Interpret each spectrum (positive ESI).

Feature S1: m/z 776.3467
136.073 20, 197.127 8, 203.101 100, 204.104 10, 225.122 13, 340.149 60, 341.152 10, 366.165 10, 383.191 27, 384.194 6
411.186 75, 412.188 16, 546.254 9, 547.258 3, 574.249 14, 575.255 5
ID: Ion C35H50N7O13+, likely [M+H]+ of C35H49N7O13; structure open. Likely class: Polypeptides. Eluted at 3.8 min.
Chance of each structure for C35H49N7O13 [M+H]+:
  CC(C)CC(NC(=O)C1CCC(=O)N1)C(=O)NC(CC(=O)O)C(=O)NC(C)C(=O)NC(Cc1ccc(O)cc1)C(=O)N1CCCC1C(=O)NC(CO)C(=O)O (in silico) (0.10)
  not listed (0.90)
Assigned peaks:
  197.127 C10H17N2O2+
  203.101 C8H15N2O4+
  225.122 C11H17N2O3+

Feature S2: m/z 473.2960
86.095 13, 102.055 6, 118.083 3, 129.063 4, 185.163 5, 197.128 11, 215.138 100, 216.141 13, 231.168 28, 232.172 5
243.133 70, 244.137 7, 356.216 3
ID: Ion C22H41N4O7+, likely [M+H]+ of C22H40N4O7; structure open. Eluted at 3.8 min.
Assigned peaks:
  102.055 C4H8NO2+
  185.163 C10H21N2O+
  197.128 C10H17N2O2+
  215.138 C10H19N2O3+
  231.168 C11H23N2O3+
  243.133 C11H19N2O4+

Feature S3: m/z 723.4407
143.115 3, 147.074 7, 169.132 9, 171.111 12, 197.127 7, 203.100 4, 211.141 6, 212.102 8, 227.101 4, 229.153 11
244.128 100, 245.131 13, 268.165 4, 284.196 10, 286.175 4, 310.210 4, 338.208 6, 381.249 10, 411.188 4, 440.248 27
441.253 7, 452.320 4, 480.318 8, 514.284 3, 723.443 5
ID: Ion C34H59N8O9+, likely [M+H]+ of C34H58N8O9; structure open. Eluted at 3.8 min.
Assigned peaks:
  169.132 C9H17N2O+
  171.111 C8H15N2O2+
  197.127 C10H17N2O2+
  212.102 C9H14N3O3+
  229.153 C11H21N2O3+
  284.196 C14H26N3O3+
  411.188 C18H27N4O7+
  723.443 C34H59N8O9+ (precursor)

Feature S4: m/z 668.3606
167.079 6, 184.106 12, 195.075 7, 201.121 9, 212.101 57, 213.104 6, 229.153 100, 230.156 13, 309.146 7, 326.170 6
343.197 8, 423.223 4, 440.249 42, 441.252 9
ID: Ion C30H50N7O10+, likely [M+H]+ of C30H49N7O10; structure open. Likely class: Peptidomimetics. Eluted at 3.8 min.
Assigned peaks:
  184.106 C8H14N3O2+
  195.075 C9H11N2O3+
  201.121 C9H17N2O3+
  212.101 C9H14N3O3+
  229.153 C11H21N2O3+

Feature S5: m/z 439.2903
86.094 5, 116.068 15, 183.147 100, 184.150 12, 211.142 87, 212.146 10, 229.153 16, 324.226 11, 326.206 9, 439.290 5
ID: Ion C22H39N4O5+, likely [M+H]+ of C22H38N4O5; structure open. Likely class: Polypeptides. Eluted at 3.9 min.
Chance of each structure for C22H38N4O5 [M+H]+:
  CC(C)CC(N)C(=O)N1CCCC1C(=O)NC(CC(C)C)C(=O)N1CCCC1C(=O)O (in silico) (0.07)
  CCC(C)C(N)C(=O)N1CCCC1C(=O)NC(CC(C)C)C(=O)N1CCCC1C(=O)O (in silico) (0.04)
  CCC(C)C(NC(=O)C1CCCN1C(=O)C(N)CC(C)C)C(=O)N1CCCC1C(=O)O (in silico) (0.03)
  not listed (0.86)
Assigned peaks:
  183.147 C10H19N2O+
  211.142 C11H19N2O2+
  229.153 C11H21N2O3+
  324.226 C17H30N3O3+
  326.206 C16H28N3O4+
  439.290 C22H39N4O5+ (precursor)

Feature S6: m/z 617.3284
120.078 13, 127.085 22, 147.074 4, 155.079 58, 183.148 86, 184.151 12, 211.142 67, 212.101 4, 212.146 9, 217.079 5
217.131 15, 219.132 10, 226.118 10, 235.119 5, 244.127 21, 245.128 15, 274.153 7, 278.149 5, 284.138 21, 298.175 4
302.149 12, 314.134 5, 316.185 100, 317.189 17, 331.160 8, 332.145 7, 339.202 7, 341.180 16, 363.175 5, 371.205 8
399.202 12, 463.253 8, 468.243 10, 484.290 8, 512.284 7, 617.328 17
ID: Ion C30H45N6O8+, likely [M+H]+ of C30H44N6O8; structure open. Likely class: Polypeptides. Eluted at 4.0 min.
Chance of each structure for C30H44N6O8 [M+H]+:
  CC(C)CC(NC(=O)C1CCCN1C(=O)C(Cc1ccccc1)NC(=O)C1CCCN1C(=O)CN)C(=O)NC(CO)C(=O)O (in silico) (0.08)
  CCC(C)C(NC(=O)C1CCCN1C(=O)C(Cc1ccccc1)NC(=O)C1CCCN1C(=O)CN)C(=O)NC(CO)C(=O)O (in silico) (0.08)
  not listed (0.84)
Assigned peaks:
  183.148 C10H19N2O+
  211.142 C11H19N2O2+
  212.101 C9H14N3O3+
  219.132 C9H19N2O4+
  226.118 C10H16N3O3+
  244.127 C10H18N3O4+
  245.128 C14H17N2O2+
  274.153 C15H20N3O2+
  278.149 C14H20N3O3+
  284.138 C16H18N3O2+
  298.175 C14H24N3O4+
  302.149 C16H20N3O3+
  314.134 C13H20N3O6+
  316.185 C14H26N3O5+
  331.160 C13H23N4O6+
  341.180 C15H25N4O5+
  512.284 C27H38N5O5+
  617.328 C30H45N6O8+ (precursor)

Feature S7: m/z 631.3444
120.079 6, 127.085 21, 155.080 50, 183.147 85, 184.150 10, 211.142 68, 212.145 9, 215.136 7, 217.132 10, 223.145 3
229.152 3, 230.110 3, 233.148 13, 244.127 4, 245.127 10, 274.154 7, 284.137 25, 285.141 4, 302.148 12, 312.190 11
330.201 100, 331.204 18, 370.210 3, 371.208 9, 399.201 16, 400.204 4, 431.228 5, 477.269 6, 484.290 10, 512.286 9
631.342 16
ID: Ion C31H47N6O8+, likely [M+H]+ of C31H46N6O8; structure open. Likely class: Polypeptides. Eluted at 4.1 min.
Assigned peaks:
  120.079 C8H10N+
  155.080 C7H11N2O2+
  211.142 C11H19N2O2+
  217.132 C13H17N2O+
  244.127 C10H18N3O4+
  245.127 C14H17N2O2+
  274.154 C15H20N3O2+
  284.137 C16H18N3O2+
  302.148 C16H20N3O3+
  312.190 C15H26N3O4+
  330.201 C15H28N3O5+
  371.208 C20H27N4O3+
  431.228 C22H31N4O5+
  512.286 C27H38N5O5+
  631.342 C31H47N6O8+ (precursor)

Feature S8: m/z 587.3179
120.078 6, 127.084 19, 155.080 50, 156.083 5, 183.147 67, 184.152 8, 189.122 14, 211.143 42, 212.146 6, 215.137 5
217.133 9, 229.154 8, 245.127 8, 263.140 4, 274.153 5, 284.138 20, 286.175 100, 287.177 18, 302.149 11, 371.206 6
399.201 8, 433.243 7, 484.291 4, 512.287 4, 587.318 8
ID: Ion C29H43N6O7+, likely [M+H]+ of C29H42N6O7; structure open. Likely class: Polypeptides. Eluted at 4.1 min.
Chance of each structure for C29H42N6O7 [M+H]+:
  CC(C)CC(NC(=O)C1CCCN1C(=O)C(Cc1ccccc1)NC(=O)C1CCCN1C(=O)CN)C(=O)NCC(=O)O (in silico) (0.13)
  CCC(C)C(NC(=O)C1CCCN1C(=O)C(Cc1ccccc1)NC(=O)C1CCCN1C(=O)CN)C(=O)NCC(=O)O (in silico) (0.06)
  not listed (0.81)
Assigned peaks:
  183.147 C10H19N2O+
  189.122 C8H17N2O3+
  211.143 C11H19N2O2+
  215.137 C10H19N2O3+
  217.133 C13H17N2O+
  229.154 C11H21N2O3+
  245.127 C14H17N2O2+
  274.153 C15H20N3O2+
  284.138 C16H18N3O2+
  286.175 C13H24N3O4+
  302.149 C16H20N3O3+
  399.201 C21H27N4O4+
  484.291 C26H38N5O4+
  512.287 C27H38N5O5+ loss of C2H5NO2
  587.318 C29H43N6O7+ (precursor)

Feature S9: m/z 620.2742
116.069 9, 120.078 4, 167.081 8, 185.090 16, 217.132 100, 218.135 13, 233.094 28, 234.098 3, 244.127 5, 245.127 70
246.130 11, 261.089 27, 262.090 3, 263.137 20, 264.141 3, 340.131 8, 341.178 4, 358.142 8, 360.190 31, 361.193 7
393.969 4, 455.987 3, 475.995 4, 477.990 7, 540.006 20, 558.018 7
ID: Ion C29H42N5O8S+, likely [M+H]+ of C29H41N5O8S; structure open. Likely class: Polypeptides. Eluted at 4.2 min.
Chance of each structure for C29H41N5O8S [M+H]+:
  CSCCC(NC(=O)C(N)CCC(=O)O)C(=O)N1CCCC1C(=O)NC(Cc1ccccc1)C(=O)N1CCCC1C(=O)O (in silico) (0.23)
  not listed (0.77)
Assigned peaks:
  167.081 C8H11N2O2+
  185.090 C8H13N2O3+
  217.132 C13H17N2O+
  244.127 C10H18N3O4+
  245.127 C14H17N2O2+
  263.137 C14H19N2O3+
  358.142 C15H24N3O5S+

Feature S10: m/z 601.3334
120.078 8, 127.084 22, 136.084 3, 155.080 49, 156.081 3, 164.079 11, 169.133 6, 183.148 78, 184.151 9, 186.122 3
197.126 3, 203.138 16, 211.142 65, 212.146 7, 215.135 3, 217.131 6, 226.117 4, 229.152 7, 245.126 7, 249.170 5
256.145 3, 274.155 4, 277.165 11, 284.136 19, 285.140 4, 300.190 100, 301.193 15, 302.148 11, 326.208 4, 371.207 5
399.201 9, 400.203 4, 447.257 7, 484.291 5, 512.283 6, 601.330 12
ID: Ion C30H45N6O7+, likely [M+H]+ of C30H44N6O7; structure open. Likely class: Polypeptides. Eluted at 4.2 min.
Chance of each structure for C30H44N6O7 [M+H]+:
  CC(C)CC(NC(=O)C1CCCN1C(=O)C(Cc1ccccc1)NC(=O)C1CCCN1C(=O)CN)C(=O)NC(C)C(=O)O (in silico) (0.08)
  CCC(C)C(NC(=O)C1CCCN1C(=O)C(Cc1ccccc1)NC(=O)C1CCCN1C(=O)CN)C(=O)NC(C)C(=O)O (in silico) (0.04)
  not listed (0.88)
Assigned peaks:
  155.080 C7H11N2O2+
  169.133 C9H17N2O+
  183.148 C10H19N2O+
  203.138 C9H19N2O3+
  211.142 C11H19N2O2+
  217.131 C13H17N2O+
  229.152 C11H21N2O3+
  300.190 C14H26N3O4+
  302.148 C16H20N3O3+
  399.201 C21H27N4O4+
  484.291 C26H38N5O4+
  512.283 C27H38N5O5+ loss of C3H7NO2
  601.330 C30H45N6O7+ (precursor)

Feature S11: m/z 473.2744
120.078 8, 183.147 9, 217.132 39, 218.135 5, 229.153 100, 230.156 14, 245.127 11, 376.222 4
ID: Ion C25H37N4O5+, likely [M+H]+ of C25H36N4O5; structure open. Likely class: Polypeptides. Eluted at 4.2 min.
Chance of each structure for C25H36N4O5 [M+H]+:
  CCC(C)C(NC(=O)C1CCCN1C(=O)C(Cc1ccccc1)NC(=O)C1CCCN1)C(=O)O (in silico) (0.19)
  CC(C)CC(NC(=O)C1CCCN1C(=O)C(Cc1ccccc1)NC(=O)C1CCCN1)C(=O)O (in silico) (0.03)
  not listed (0.78)
Assigned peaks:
  183.147 C10H19N2O+
  217.132 C13H17N2O+
  229.153 C11H21N2O3+
  245.127 C14H17N2O2+
  376.222 C20H30N3O4+ loss of C5H7NO

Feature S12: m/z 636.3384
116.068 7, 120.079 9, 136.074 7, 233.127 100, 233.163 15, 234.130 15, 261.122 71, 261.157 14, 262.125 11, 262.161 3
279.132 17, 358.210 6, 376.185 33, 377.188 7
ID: Ion C34H46N5O7+, likely [M+H]+ of C34H45N5O7; structure open. Eluted at 4.3 min.
Chance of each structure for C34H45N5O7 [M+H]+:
  CCC(C)C(NC(=O)C(N)Cc1ccccc1)C(=O)N1CCCC1C(=O)NC(Cc1ccc(O)cc1)C(=O)N1CCCC1C(=O)O (in silico) (0.07)
  CC(C)CC(NC(=O)C(N)Cc1ccccc1)C(=O)N1CCCC1C(=O)NC(Cc1ccc(O)cc1)C(=O)N1CCCC1C(=O)O (in silico) (0.05)
  not listed (0.88)
Assigned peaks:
  233.127 C13H17N2O2+
  233.163 C14H21N2O+
  261.122 C14H17N2O3+
  261.157 C15H21N2O2+
  279.132 C14H19N2O4+
  358.210 C20H28N3O3+
  376.185 C19H26N3O5+

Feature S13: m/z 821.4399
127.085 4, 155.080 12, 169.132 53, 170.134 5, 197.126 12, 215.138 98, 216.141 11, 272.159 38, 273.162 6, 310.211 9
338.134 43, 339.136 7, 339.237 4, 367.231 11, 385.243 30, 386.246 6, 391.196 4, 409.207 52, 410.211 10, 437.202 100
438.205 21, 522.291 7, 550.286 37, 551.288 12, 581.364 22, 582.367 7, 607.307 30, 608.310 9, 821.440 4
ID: Ion C38H61N8O12+, likely [M+H]+ of C38H60N8O12; structure open. Likely class: Polypeptides. Eluted at 4.4 min.
Chance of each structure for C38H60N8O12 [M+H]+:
  CC(C)CC(NC(=O)C(NC(=O)C1CCCN1C(=O)C(CCC(=O)O)NC(=O)C1CCC(=O)N1)C(C)C)C(=O)NCC(=O)N1CCCC1C(=O)NC(C(=O)O)C(C)C (in silico) (0.20)
  not listed (0.80)
Assigned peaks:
  155.080 C7H11N2O2+
  169.132 C9H17N2O+
  215.138 C10H19N2O3+
  310.211 C16H28N3O3+
  821.440 C38H61N8O12+ (precursor)

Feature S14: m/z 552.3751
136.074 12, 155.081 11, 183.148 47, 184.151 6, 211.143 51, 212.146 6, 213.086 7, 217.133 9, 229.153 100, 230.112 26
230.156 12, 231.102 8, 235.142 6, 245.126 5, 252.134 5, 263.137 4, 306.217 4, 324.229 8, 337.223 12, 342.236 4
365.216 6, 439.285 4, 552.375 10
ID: Ion C28H50N5O6+, likely [M+H]+ of C28H49N5O6; structure open. Eluted at 4.8 min.
Chance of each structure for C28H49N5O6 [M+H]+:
  CC(C)CC(N)C(=O)N1CCCC1C(=O)NC(CC(C)C)C(=O)N1CCCC1C(=O)NC(CC(C)C)C(=O)O (0.11)
  CCC(C)C(N)C(=O)N1CCCC1C(=O)NC(C(=O)N1CCCC1C(=O)NC(C(=O)O)C(C)CC)C(C)CC (in silico) (0.04)
  not listed (0.85)
Assigned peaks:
  136.074 C8H10NO+
  155.081 C7H11N2O2+
  183.148 C10H19N2O+
  211.143 C11H19N2O2+
  213.086 C9H13N2O4+
  217.133 C13H17N2O+
  229.153 C11H21N2O3+
  230.112 C9H16N3O4+
  231.102 C14H15O3+
  252.134 C12H18N3O3+
  306.217 C17H28N3O2+
  324.229 C17H30N3O3+
  337.223 C17H29N4O3+
  365.216 C18H29N4O4+
  552.375 C28H50N5O6+ (precursor)

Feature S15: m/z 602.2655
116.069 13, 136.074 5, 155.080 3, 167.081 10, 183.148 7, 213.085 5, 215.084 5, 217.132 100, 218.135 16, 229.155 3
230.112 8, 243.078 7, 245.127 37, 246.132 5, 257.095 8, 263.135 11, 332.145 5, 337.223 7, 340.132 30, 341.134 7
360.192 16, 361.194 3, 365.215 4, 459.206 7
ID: Ion C29H40N5O7S+, likely [M+H]+ of C29H39N5O7S; structure open. Eluted at 4.8 min.
Chance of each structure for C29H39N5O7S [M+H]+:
  CSCCC(NC(=O)C1CCC(=O)N1)C(=O)N1CCCC1C(=O)NC(Cc1ccccc1)C(=O)N1CCCC1C(=O)O (in silico) (0.22)
  not listed (0.78)
Assigned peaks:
  167.081 C8H11N2O2+
  183.148 C10H19N2O+
  213.085 C9H13N2O4+
  217.132 C13H17N2O+
  230.112 C9H16N3O4+
  245.127 C14H17N2O2+
  263.135 C9H19N4O5+
  340.132 C15H22N3O4S+

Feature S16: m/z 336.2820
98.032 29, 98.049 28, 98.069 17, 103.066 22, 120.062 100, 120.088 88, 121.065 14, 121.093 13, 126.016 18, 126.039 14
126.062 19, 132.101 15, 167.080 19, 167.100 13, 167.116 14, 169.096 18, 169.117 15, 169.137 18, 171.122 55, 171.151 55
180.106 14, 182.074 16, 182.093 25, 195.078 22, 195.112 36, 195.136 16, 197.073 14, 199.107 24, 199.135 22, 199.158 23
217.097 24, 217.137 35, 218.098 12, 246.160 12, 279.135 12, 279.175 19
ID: No confident match or formula. Eluted at 4.8 min.

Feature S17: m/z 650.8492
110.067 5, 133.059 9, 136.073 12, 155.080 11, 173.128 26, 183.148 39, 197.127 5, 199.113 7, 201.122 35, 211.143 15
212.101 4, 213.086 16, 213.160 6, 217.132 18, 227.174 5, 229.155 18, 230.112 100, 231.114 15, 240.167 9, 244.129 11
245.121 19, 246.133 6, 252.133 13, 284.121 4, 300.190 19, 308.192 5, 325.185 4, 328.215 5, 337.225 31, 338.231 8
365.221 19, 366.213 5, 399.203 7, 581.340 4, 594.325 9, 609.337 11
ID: No annotation. Eluted at 5.0 min.

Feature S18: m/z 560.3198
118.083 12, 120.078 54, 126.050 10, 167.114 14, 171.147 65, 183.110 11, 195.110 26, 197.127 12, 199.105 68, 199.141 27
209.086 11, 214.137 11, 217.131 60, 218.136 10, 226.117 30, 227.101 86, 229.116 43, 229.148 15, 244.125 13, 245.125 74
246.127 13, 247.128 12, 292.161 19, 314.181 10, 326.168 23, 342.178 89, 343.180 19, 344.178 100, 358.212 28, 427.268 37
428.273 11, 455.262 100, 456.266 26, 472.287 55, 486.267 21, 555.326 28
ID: No confident match or formula. Eluted at 5.1 min.

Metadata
Source: Staphylococcus aureus
Mass spectrometer: impact
Method: positive polarity, MS2
Time: 2.0 h
Strain: LAC
Medium: CA-MHB
Study: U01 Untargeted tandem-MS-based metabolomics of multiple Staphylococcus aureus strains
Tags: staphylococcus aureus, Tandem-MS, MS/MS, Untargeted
